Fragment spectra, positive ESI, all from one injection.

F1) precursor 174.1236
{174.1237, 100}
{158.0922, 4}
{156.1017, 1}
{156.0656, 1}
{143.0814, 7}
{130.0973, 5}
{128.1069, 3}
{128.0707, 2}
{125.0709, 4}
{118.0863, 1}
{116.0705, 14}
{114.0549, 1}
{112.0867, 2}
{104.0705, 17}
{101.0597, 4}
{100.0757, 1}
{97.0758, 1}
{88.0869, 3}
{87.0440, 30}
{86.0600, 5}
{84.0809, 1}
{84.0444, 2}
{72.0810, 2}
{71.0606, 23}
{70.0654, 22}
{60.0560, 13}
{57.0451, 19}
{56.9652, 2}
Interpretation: Fragments: 87.0440 C4H7O2+, 71.0606 C3H7N2+, 70.0654 C4H8N+, 57.0451 C2H5N2+. Ion C7H16N3O2+, likely [M+H]+ of C7H15N3O2; structure open. Class: Carboxylic acids and derivatives. Elutes at 0.4 min.
Candidates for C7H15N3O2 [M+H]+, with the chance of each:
  CN=C(NC)NCCCC(=O)O (in silico): 0.21
  none of these: 0.79

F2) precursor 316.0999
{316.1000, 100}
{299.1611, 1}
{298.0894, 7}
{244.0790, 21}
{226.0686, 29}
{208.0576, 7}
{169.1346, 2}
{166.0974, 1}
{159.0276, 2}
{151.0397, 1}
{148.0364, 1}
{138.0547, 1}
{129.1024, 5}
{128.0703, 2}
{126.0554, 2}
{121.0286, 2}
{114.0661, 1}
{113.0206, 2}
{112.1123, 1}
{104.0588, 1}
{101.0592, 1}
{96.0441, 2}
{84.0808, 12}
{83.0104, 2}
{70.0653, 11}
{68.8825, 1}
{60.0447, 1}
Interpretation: C11H19NO8, [M+Na]+: N-Acetylmuramic Acid or an isomer (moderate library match). CC(=O)NC1C(O)OC(CO)C(O)C1OC(C)C(=O)O. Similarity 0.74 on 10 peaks. Elutes at 0.4 min.

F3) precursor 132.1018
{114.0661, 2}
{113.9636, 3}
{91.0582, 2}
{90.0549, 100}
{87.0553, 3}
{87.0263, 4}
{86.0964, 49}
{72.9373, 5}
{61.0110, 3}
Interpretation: Fragment formulas: 90.0549 C3H8NO2+, 86.0964 C5H12N+. Ion C6H14NO2+, likely [M+H]+ of C6H13NO2; structure open. Class: Carboxylic acids and derivatives. Elutes at 0.4 min.
Candidates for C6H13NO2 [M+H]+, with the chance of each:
  2-(propan-2-ylamino)propanoic acid, CC(C)NC(C)C(=O)O: 0.05
  Leucine, CC(C)CC(N)C(=O)O: 0.05
  none of these: 0.90

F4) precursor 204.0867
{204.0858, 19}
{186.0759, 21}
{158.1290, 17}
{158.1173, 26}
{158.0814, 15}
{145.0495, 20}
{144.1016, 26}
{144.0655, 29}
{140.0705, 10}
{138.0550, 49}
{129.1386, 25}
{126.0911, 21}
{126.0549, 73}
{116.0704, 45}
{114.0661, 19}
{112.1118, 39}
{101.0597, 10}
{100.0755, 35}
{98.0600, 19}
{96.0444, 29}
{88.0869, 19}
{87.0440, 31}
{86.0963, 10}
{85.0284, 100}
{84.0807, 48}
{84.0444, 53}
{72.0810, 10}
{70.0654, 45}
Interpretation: Composition C8H14NO5+; not identified further. Elutes at 0.4 min.

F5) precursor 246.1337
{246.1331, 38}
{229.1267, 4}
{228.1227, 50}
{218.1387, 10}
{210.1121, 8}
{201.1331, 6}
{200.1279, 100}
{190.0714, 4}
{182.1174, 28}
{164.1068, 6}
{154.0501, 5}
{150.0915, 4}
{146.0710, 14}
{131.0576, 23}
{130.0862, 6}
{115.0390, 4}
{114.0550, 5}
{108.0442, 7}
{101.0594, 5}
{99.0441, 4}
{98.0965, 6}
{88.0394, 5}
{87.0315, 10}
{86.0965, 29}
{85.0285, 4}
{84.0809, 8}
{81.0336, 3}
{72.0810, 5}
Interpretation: Composition C11H20NO5+; not identified further. Class: Carboxylic acids and derivatives. Elutes at 0.4 min.

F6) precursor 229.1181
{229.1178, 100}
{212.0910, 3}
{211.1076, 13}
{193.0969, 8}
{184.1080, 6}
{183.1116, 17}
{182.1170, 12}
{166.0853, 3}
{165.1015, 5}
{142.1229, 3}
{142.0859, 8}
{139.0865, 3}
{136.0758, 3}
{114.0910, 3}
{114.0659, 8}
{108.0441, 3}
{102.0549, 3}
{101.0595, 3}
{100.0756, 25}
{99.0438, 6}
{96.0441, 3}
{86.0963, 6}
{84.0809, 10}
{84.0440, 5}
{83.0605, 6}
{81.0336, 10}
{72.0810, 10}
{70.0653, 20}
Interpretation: Fragments: 211.1076 C10H15N2O3+, 100.0756 C5H10NO+, 84.0809 C5H10N+, 81.0336 C5H5O+, 72.0810 C4H10N+, 70.0653 C4H8N+. Composition C10H17N2O4+; not identified further. Elutes at 0.4 min.

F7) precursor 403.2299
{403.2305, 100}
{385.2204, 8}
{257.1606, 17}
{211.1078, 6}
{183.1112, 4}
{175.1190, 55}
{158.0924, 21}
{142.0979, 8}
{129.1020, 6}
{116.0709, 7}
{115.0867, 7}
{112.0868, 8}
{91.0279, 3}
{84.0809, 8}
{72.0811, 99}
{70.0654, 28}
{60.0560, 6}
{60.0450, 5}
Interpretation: Ion C16H31N6O6+, likely [M+H]+ of C16H30N6O6; structure open. Elutes at 0.4 min.

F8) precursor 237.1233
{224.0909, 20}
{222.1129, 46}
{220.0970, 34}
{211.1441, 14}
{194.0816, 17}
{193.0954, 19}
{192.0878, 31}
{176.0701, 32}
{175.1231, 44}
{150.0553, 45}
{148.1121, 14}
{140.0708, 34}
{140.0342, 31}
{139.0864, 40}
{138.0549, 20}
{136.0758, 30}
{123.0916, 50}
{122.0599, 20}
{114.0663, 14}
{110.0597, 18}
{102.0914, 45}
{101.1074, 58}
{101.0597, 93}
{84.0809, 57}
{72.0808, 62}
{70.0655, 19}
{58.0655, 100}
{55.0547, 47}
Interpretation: Ion formula probably C12H17N2O3+. This ion alone may not settle the call. Elutes at 0.4 min.

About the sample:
Source: Rattus
MS platform: Q Exactive
Preparation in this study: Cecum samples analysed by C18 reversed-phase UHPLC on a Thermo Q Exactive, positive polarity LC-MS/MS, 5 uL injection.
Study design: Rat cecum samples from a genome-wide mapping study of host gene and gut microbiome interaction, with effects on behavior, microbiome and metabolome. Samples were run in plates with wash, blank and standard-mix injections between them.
Material: cecum
Method: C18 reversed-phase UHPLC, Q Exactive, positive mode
Dataset: SEED - Rat Cecum
MassIVE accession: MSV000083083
